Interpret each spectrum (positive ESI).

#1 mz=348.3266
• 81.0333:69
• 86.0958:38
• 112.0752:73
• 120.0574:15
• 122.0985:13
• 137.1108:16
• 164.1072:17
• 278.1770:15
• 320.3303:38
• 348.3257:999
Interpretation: Composition C23H42NO+; not identified further. RT = 480 s.
Peak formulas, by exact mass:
m/z 81.0333 C5H5O+
m/z 86.0958 C5H12N+
m/z 112.0752 C6H10NO+
m/z 120.0574 C8H8O+•
m/z 164.1072 C10H14NO+ (loss of C13H28)
m/z 320.3303 C22H42N+ (loss of CO)
m/z 348.3257 precursor

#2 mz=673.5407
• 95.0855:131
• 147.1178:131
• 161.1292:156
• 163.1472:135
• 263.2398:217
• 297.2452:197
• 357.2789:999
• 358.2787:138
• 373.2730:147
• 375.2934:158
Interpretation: Composition C42H73O6+; not identified further. RT = 488 s.
Peak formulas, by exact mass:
m/z 95.0855 C7H11+
m/z 147.1178 C11H15+
m/z 163.1472 C12H19+
m/z 357.2789 C24H37O2+
m/z 373.2730 C24H37O3+

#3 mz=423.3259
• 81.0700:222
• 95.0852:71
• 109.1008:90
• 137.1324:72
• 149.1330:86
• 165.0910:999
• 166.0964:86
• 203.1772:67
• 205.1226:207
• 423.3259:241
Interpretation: Composition C29H43O2+; not identified further. Likely class: Prenol lipids. RT = 492 s.
Peak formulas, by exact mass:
m/z 81.0700 C6H9+
m/z 95.0852 C7H11+
m/z 109.1008 C8H13+
m/z 137.1324 C10H17+
m/z 149.1330 C11H17+
m/z 165.0910 C10H13O2+
m/z 205.1226 C13H17O2+
m/z 423.3259 precursor
Structure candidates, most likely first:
Vatiquinone, CC(C)=CCCC(C)=CCCC(C)=CCCC(C)(O)CCC1=C(C)C(=O)C(C)=C(C)C1=O as [M+H-H2O]+ 30%
CC(C)=CCCC(C)=CC=CC(C)=CCCC1(C)CCc2c(C)c(O)c(C)c(C)c2O1 as [M+H]+ 10%
not listed 60%

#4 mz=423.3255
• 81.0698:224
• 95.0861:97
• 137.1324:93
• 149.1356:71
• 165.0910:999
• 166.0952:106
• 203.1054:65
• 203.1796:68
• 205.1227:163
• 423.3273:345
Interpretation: Composition C29H43O2+; not identified further. Likely class: Prenol lipids. RT = 493 s.
Peak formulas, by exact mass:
m/z 81.0698 C6H9+
m/z 95.0861 C7H11+
m/z 137.1324 C10H17+
m/z 165.0910 C10H13O2+
m/z 203.1796 C15H23+
m/z 205.1227 C13H17O2+
m/z 423.3273 precursor
Structure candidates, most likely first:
Vatiquinone, CC(C)=CCCC(C)=CCCC(C)=CCCC(C)(O)CCC1=C(C)C(=O)C(C)=C(C)C1=O as [M+H-H2O]+ 30%
CC(C)=CCCC(C)=CC=CC(C)=CCCC1(C)CCc2c(C)c(O)c(C)c(C)c2O1 as [M+H]+ 10%
not listed 60%

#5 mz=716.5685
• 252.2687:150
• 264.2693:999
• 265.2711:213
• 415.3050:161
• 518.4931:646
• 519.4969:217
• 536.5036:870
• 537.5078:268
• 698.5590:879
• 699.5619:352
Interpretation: Ion C40H78NO9+, likely [M+H]+ of C40H77NO9; structure open. Likely class: Sphingolipids. RT = 503 s.
Peak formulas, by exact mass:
m/z 252.2687 C17H34N+
m/z 264.2693 C18H34N+
m/z 415.3050 C23H43O6+
m/z 518.4931 C34H64NO2+ (loss of C6H14O7)
m/z 536.5036 C34H66NO3+ (loss of C6H12O6)
m/z 698.5590 C40H76NO8+ (loss of H2O)

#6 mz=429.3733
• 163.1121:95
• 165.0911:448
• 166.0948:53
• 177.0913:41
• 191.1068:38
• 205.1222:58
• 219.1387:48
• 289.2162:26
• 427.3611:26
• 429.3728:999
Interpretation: Composition C29H49O2+; not identified further. Likely class: Prenol lipids. RT = 519 s.
Peak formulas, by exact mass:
m/z 163.1121 C11H15O+
m/z 165.0911 C10H13O2+
m/z 177.0913 C11H13O2+
m/z 191.1068 C12H15O2+
m/z 205.1222 C13H17O2+
m/z 219.1387 C14H19O2+
m/z 289.2162 C19H29O2+ (loss of C10H20)
m/z 429.3728 precursor

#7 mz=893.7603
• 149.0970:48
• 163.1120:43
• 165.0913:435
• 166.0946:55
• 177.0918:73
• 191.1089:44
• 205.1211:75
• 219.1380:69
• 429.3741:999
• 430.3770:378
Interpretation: Composition C58H101O6+; not identified further. RT = 519 s.
Peak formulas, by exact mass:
m/z 149.0970 C10H13O+
m/z 163.1120 C11H15O+
m/z 165.0913 C10H13O2+
m/z 177.0918 C11H13O2+
m/z 219.1380 C14H19O2+
m/z 429.3741 C29H49O2+

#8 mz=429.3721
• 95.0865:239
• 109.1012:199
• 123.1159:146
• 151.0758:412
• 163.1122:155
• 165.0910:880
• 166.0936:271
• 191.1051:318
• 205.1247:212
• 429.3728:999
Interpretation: Composition C29H49O2+; not identified further. RT = 521 s.
Peak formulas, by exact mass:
m/z 95.0865 C7H11+
m/z 109.1012 C8H13+
m/z 151.0758 C9H11O2+
m/z 163.1122 C11H15O+
m/z 165.0910 C10H13O2+
m/z 429.3728 precursor

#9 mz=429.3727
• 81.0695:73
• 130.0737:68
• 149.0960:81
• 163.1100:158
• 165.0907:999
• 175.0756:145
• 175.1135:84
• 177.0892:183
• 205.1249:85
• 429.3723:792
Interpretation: Composition C29H49O2+; not identified further. RT = 524 s.
Peak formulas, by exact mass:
m/z 81.0695 C6H9+
m/z 149.0960 C10H13O+
m/z 165.0907 C10H13O2+
m/z 175.0756 C11H11O2+
m/z 429.3723 precursor

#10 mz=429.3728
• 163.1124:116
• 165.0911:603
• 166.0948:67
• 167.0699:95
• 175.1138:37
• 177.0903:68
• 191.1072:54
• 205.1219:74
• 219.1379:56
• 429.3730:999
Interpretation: Composition C29H49O2+; not identified further. Likely class: Prenol lipids. RT = 528 s.
Peak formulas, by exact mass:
m/z 163.1124 C11H15O+
m/z 165.0911 C10H13O2+
m/z 177.0903 C11H13O2+
m/z 191.1072 C12H15O2+
m/z 205.1219 C13H17O2+
m/z 219.1379 C14H19O2+
m/z 429.3730 precursor

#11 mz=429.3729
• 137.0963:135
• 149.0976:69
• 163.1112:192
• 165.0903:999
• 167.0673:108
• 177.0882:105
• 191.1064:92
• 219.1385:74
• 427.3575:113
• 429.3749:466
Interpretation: Composition C29H49O2+; not identified further. RT = 530 s.
Peak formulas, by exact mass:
m/z 137.0963 C9H13O+
m/z 163.1112 C11H15O+
m/z 165.0903 C10H13O2+
m/z 191.1064 C12H15O2+
m/z 219.1385 C14H19O2+
m/z 429.3749 precursor

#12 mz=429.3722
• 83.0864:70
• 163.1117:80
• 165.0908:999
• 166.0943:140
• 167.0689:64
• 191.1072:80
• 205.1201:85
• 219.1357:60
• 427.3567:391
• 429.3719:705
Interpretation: Composition C29H49O2+; not identified further. RT = 530 s.
Peak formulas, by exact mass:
m/z 83.0864 C6H11+
m/z 163.1117 C11H15O+
m/z 165.0908 C10H13O2+
m/z 191.1072 C12H15O2+
m/z 429.3719 precursor

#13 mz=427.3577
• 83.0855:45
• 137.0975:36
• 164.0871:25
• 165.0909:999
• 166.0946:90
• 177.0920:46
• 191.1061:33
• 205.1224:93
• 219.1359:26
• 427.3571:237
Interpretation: Composition C29H47O2+; not identified further. Likely class: Prenol lipids. RT = 533 s.
Peak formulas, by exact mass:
m/z 83.0855 C6H11+
m/z 165.0909 C10H13O2+
m/z 177.0920 C11H13O2+
m/z 205.1224 C13H17O2+
m/z 427.3571 precursor
Structure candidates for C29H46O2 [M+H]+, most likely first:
CC(C)=CCCC(C)=CCCC(C)CCCC1(C)CCc2c(C)c(O)c(C)c(C)c2O1 31%
not listed 69%

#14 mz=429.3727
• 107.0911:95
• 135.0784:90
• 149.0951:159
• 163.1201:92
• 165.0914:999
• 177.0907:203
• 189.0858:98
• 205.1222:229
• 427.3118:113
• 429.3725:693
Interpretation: Composition C29H49O2+; not identified further. RT = 535 s.
Peak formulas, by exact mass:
m/z 165.0914 C10H13O2+
m/z 177.0907 C11H13O2+
m/z 205.1222 C13H17O2+
m/z 429.3725 precursor

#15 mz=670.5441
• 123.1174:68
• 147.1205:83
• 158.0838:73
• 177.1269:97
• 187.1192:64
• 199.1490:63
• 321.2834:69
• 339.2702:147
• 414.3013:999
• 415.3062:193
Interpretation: No confident match or formula. RT = 537 s

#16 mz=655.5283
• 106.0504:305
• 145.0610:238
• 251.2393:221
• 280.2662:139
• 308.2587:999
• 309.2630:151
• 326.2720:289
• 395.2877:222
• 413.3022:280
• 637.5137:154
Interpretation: Ion C37H71N2O7+, likely [M+H]+ of C37H70N2O7; structure open. Likely class: Carboxylic acids and derivatives. RT = 541 s.
Peak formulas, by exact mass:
m/z 106.0504 C3H8NO3+
m/z 145.0610 C5H9N2O3+
m/z 308.2587 C19H34NO2+
m/z 326.2720 C22H34N2+•
m/z 413.3022 C22H41N2O5+
m/z 637.5137 C37H69N2O6+ (loss of H2O)
Structure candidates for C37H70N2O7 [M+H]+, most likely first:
CC(C)CCCCCCCCCCCC(=O)OC(CCCCCCCCCCCC(C)C)CC(=O)NCC(=O)NC(CO)C(=O)O 45%
NAGlySer 15:0/17:0, CCCCCCCCCCCCCCC(=O)OC(CCCCCCCC)CCCCCCCC(=O)NCC(=O)NC(CO)C(=O)O 7%
not listed 48%

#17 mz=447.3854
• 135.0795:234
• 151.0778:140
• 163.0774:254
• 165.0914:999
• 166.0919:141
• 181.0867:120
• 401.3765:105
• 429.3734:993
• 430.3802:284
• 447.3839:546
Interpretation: Ion C29H51O3+, likely [M+H]+ of C29H50O3; structure open. Likely class: Prenol lipids. RT = 546 s.
Peak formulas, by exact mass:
m/z 135.0795 C9H11O+
m/z 165.0914 C10H13O2+
m/z 181.0867 C10H13O3+
m/z 401.3765 C28H49O+ (loss of CH2O2)
m/z 429.3734 C29H49O2+ (loss of H2O)
m/z 430.3802 C29H50O2+•
m/z 447.3839 precursor
Structure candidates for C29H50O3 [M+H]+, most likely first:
Tocopherylquinone, CC1=C(C)C(=O)C(CCC(C)(O)CCCC(C)CCCC(C)CCCC(C)C)=C(C)C1=O 49%
CC1=C(C)C2(O)OC(C)(CCCC(C)CCCC(C)CCCC(C)C)CCC2=C(C)C1=O 8%
Cc1c(O)c(C)c2c(c1CO)OC(C)(CCCC(C)CCCC(C)CCCC(C)C)CC2 7%
CC1=C(C)C(=O)C2(CCC(C)CCCC(C)CCCC(C)CCCC(C)C)OC2(C)C1=O 4%
CC1=C(C)C2=C(CCC(C)(CCCC(C)CCCC(C)CCCC(C)C)O2)C(C)(O)C1=O 3%
not listed 29%

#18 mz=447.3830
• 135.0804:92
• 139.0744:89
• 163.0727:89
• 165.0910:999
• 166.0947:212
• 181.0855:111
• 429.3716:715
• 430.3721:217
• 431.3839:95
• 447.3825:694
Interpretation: Ion C29H51O3+, likely [M+H]+ of C29H50O3; structure open. Likely class: Prenol lipids. RT = 548 s.
Peak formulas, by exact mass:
m/z 135.0804 C9H11O+
m/z 139.0744 C8H11O2+
m/z 165.0910 C10H13O2+
m/z 181.0855 C10H13O3+
m/z 429.3716 C29H49O2+ (loss of H2O)
m/z 447.3825 precursor
Structure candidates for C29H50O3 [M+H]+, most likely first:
Tocopherylquinone, CC1=C(C)C(=O)C(CCC(C)(O)CCCC(C)CCCC(C)CCCC(C)C)=C(C)C1=O 25%
Cc1c(C)c2c(c(C)c1O)CCC(C)(CCCC(C)CC(O)CC(C)CCCC(C)C)O2 15%
13-hydroxy-alpha-tocopherol, Cc1c(C)c2c(c(C)c1O)CCC(C)(CCCC(C)CCCC(C)CCCC(C)CO)O2 8%
Cc1c(C)c2c(c(C)c1O)CCC(C)(CCCC(C)CCCC(C)CCCC(C)(C)O)O2 8%
not listed 44%

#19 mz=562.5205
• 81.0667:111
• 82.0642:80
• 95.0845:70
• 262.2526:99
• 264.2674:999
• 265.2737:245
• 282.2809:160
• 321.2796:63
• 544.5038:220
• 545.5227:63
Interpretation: Fragments are those of a ceramide. Mass fits Cer 18:1;O2/18:2, C36H67NO3, as [M+H]+. RT = 549 s.
Peak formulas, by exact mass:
m/z 82.0642 C5H8N+
m/z 262.2526 C18H32N+
m/z 321.2796 C21H37O2+

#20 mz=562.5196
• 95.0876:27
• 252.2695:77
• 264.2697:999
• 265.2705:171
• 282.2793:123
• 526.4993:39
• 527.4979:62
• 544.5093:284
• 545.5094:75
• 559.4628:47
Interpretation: [M+H]+ of Cer 18:1;O2/18:2, C36H67NO3 (rule-based lipid annotation). RT = 549 s.
Peak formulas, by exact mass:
m/z 252.2695 C17H34N+
m/z 264.2697 C18H34N+
m/z 282.2793 C18H36NO+
m/z 544.5093 C36H66NO2+ (loss of H2O)

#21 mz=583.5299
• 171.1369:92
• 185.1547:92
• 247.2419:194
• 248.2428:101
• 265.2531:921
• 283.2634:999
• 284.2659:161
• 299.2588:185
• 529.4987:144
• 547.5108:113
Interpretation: Ion C36H71O5+, likely [M+H]+ of C36H70O5; structure open. Likely class: Fatty Acyls. RT = 551 s.
Peak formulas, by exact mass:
m/z 247.2419 C18H31+
m/z 265.2531 C18H33O+
m/z 283.2634 C18H35O2+
m/z 299.2588 C18H35O3+
m/z 529.4987 C36H65O2+ (loss of 3 H2O)
m/z 547.5108 C36H67O3+ (loss of 2 H2O)
Structure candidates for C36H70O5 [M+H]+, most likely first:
12-(12-hydroxyoctadecanoyloxy)octadecanoic acid, CCCCCCC(O)CCCCCCCCCCC(=O)OC(CCCCCC)CCCCCCCCCCC(=O)O 13%
12-(7-hydroxyoctadecanoyloxy)octadecanoic acid, CCCCCCCCCCCC(O)CCCCCC(=O)OC(CCCCCC)CCCCCCCCCCC(=O)O 6%
not listed 81%

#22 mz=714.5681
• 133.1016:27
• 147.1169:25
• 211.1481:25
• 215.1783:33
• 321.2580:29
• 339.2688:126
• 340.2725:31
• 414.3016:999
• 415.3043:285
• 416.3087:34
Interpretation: Ion C44H76NO6+, likely [M+H]+ of C44H75NO6; structure open. Likely class: Steroids and steroid derivatives. RT = 553 s.
Peak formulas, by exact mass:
m/z 339.2688 C24H35O+
m/z 414.3016 C26H40NO3+
Structure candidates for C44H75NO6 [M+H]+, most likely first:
CCCCCCCCC=CCCCCCCCC(=O)OC1CCC2(C)C(CCC3C2CC(O)C2(C)C(C(C)CCC(=O)NCC(=O)O)CCC32)C1 (in silico) 10%
CCCCCCCCC=CCCCCCCCC(=O)OC1CC2C(CCC3CC(O)CCC32C)C2CCC(C(C)CCC(=O)NCC(=O)O)C12C (in silico) 3%
not listed 87%

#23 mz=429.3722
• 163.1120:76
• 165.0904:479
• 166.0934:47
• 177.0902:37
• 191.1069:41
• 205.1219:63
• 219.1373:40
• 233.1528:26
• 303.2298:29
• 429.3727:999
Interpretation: Composition C29H49O2+; not identified further. Likely class: Prenol lipids. RT = 556 s.
Peak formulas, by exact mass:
m/z 163.1120 C11H15O+
m/z 165.0904 C10H13O2+
m/z 177.0902 C11H13O2+
m/z 191.1069 C12H15O2+
m/z 205.1219 C13H17O2+
m/z 219.1373 C14H19O2+
m/z 233.1528 C15H21O2+ (loss of C14H28)
m/z 429.3727 precursor

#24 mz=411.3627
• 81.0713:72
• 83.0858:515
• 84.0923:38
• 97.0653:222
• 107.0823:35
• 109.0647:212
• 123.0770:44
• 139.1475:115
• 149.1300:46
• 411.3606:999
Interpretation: Ion C29H47O+, likely [M+H]+ of C29H46O; structure open. Likely class: Steroids and steroid derivatives. RT = 557 s.
Peak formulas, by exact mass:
m/z 83.0858 C6H11+
m/z 97.0653 C6H9O+
m/z 109.0647 C7H9O+
m/z 139.1475 C10H19+
m/z 411.3606 precursor
Structure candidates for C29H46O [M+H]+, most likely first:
Stigmasta-4,22-dien-3-one, CCC(C=CC(C)C1CCC2C3CCC4=CC(=O)CCC4(C)C3CCC12C)C(C)C 49%
C=C(C)C(C)(C)CCC(C)C1CCC2C3CCC4=CC(=O)CCC4(C)C3CCC12C 4%
CCC(=CCC(C)C)C(C)C1CCC2C3CCC4=CC(=O)CCC4(C)C3CCC12C 4%
not listed 43%

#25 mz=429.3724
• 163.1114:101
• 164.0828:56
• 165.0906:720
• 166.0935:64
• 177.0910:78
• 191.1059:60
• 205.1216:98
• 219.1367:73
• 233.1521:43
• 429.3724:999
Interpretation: Composition C29H49O2+; not identified further. Likely class: Prenol lipids. RT = 558 s.
Peak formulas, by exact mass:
m/z 163.1114 C11H15O+
m/z 165.0906 C10H13O2+
m/z 177.0910 C11H13O2+
m/z 191.1059 C12H15O2+
m/z 205.1216 C13H17O2+
m/z 429.3724 precursor

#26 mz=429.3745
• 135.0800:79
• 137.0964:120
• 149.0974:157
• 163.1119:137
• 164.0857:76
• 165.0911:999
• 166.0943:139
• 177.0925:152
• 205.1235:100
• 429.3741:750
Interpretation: Composition C29H49O2+; not identified further. Likely class: Prenol lipids. RT = 560 s.
Peak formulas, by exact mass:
m/z 135.0800 C9H11O+
m/z 137.0964 C9H13O+
m/z 163.1119 C11H15O+
m/z 165.0911 C10H13O2+
m/z 429.3741 precursor
Structure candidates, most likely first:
Cc1c(C)c2c(c(C)c1O)C=CC(C)(CCCC(C)CCCC(C)CCCC(C)C)O2 as [M+H]+ 12%
Tocopherylquinone, CC1=C(C)C(=O)C(CCC(C)(O)CCCC(C)CCCC(C)CCCC(C)C)=C(C)C1=O as [M+H-H2O]+ 9%
Cc1c(C)c2c(c(C)c1O)CCC(C)(CCCC(C)CCCC(C)CCCC(C)(C)O)O2 as [M+H-H2O]+ 4%
13-hydroxy-alpha-tocopherol, Cc1c(C)c2c(c(C)c1O)CCC(C)(CCCC(C)CCCC(C)CCCC(C)CO)O2 as [M+H-H2O]+ 3%
not listed 72%

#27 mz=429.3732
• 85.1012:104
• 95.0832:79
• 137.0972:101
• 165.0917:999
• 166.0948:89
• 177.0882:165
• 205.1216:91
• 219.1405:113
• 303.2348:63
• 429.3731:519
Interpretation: Composition C29H49O2+; not identified further. RT = 561 s.
Peak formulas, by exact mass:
m/z 85.1012 C6H13+
m/z 165.0917 C10H13O2+
m/z 205.1216 C13H17O2+
m/z 429.3731 precursor

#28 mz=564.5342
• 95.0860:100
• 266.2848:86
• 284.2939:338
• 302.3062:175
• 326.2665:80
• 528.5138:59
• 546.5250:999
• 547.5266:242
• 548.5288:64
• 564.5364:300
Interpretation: Ion C36H70NO3+, likely [M+H]+ of C36H69NO3; structure open. Likely class: Sphingolipids. RT = 564 s.
Peak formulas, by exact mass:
m/z 95.0860 C7H11+
m/z 266.2848 C18H36N+
m/z 284.2939 C18H38NO+
m/z 302.3062 C18H40NO2+
m/z 528.5138 C36H66NO+ (loss of 2 H2O)
m/z 546.5250 C36H68NO2+ (loss of H2O)
m/z 564.5364 precursor

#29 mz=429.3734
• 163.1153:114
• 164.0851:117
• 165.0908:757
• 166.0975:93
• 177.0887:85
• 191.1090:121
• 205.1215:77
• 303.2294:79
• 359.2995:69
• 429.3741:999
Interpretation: Composition C29H49O2+; not identified further. RT = 564 s.
Peak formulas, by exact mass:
m/z 165.0908 C10H13O2+
m/z 205.1215 C13H17O2+
m/z 429.3741 precursor

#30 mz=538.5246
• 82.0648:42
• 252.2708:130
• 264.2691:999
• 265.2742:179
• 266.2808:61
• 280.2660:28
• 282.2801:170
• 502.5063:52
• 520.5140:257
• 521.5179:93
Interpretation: Unknown. RT = 571 s

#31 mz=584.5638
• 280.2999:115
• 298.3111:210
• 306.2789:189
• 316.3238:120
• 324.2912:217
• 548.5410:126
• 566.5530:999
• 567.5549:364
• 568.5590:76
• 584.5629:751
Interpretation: Ion C36H74NO4+, likely [M+H]+ of C36H73NO4; structure open. Likely class: Sphingolipids. RT = 572 s.
Peak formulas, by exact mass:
m/z 280.2999 C19H38N+
m/z 298.3111 C19H40NO+
m/z 306.2789 C20H36NO+
m/z 548.5410 C36H70NO2+ (loss of 2 H2O)
m/z 566.5530 C36H72NO3+ (loss of H2O)
m/z 584.5629 precursor

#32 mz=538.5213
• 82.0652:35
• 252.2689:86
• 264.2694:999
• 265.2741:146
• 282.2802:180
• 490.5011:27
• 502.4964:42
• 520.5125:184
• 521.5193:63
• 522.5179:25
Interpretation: Fragments are those of a ceramide. Mass fits Cer 18:1;O2/16:0, C34H67NO3, as [M+H]+. Double-bond positions are not determined. RT = 572 s.
Peak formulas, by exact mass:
m/z 252.2689 C17H34N+
m/z 264.2694 C18H34N+
m/z 282.2802 C18H36NO+
m/z 502.4964 C34H64NO+ (loss of 2 H2O)

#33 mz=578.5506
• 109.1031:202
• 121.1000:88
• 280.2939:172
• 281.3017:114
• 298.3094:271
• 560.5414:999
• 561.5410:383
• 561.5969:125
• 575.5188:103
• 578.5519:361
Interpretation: Composition C37H72NO3+; not identified further. RT = 577 s.
Peak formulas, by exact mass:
m/z 298.3094 C19H40NO+
m/z 560.5414 C37H70NO2+ (loss of H2O)
m/z 578.5519 precursor

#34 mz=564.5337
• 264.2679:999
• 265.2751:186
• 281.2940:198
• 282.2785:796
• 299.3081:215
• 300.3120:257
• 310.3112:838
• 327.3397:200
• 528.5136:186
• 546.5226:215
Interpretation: ceramide; Cer 18:1;O2/18:1; C36H69NO3; [M+H]+. RT = 577 s.
Peak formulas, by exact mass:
m/z 264.2679 C18H34N+
m/z 282.2785 C18H36NO+
m/z 310.3112 C20H40NO+
m/z 528.5136 C36H66NO+ (loss of 2 H2O)
m/z 546.5226 C36H68NO2+ (loss of H2O)

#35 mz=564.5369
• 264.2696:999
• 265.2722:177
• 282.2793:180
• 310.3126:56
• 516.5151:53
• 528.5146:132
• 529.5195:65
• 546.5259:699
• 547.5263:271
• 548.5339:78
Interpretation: Head-group and chain ions give ceramide: Cer 18:1;O2/18:1, C36H69NO3, [M+H]+. RT = 579 s.
Peak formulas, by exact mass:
m/z 264.2696 C18H34N+
m/z 282.2793 C18H36NO+
m/z 516.5151 C35H66NO+ (loss of CH4O2)
m/z 528.5146 C36H66NO+ (loss of 2 H2O)
m/z 546.5259 C36H68NO2+ (loss of H2O)

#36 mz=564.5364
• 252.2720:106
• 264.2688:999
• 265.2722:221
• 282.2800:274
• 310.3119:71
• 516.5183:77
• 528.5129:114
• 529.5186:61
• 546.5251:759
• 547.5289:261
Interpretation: [M+H]+ of Cer 18:1;O2/18:1, C36H69NO3 (rule-based lipid annotation). RT = 580 s.
Peak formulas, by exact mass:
m/z 264.2688 C18H34N+
m/z 282.2800 C18H36NO+
m/z 310.3119 C20H40NO+
m/z 528.5129 C36H66NO+ (loss of 2 H2O)
m/z 546.5251 C36H68NO2+ (loss of H2O)

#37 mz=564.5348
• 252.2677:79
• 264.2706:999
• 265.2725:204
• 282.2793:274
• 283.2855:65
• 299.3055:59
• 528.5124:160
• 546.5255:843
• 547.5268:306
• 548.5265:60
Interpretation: Head-group and chain ions give ceramide: Cer 18:1;O2/18:1, C36H69NO3, [M+H]+. RT = 580 s.
Peak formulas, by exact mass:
m/z 252.2677 C17H34N+
m/z 282.2793 C18H36NO+
m/z 528.5124 C36H66NO+ (loss of 2 H2O)
m/z 546.5255 C36H68NO2+ (loss of H2O)

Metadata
Sample origin: Homo sapiens
Instrument: maXis
Method: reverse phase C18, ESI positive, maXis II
Extract: methanol-water (1:1)
Clinical group: healthy
Material: feces
Dataset: twin study
Keywords: fecal, NAFLD, twins
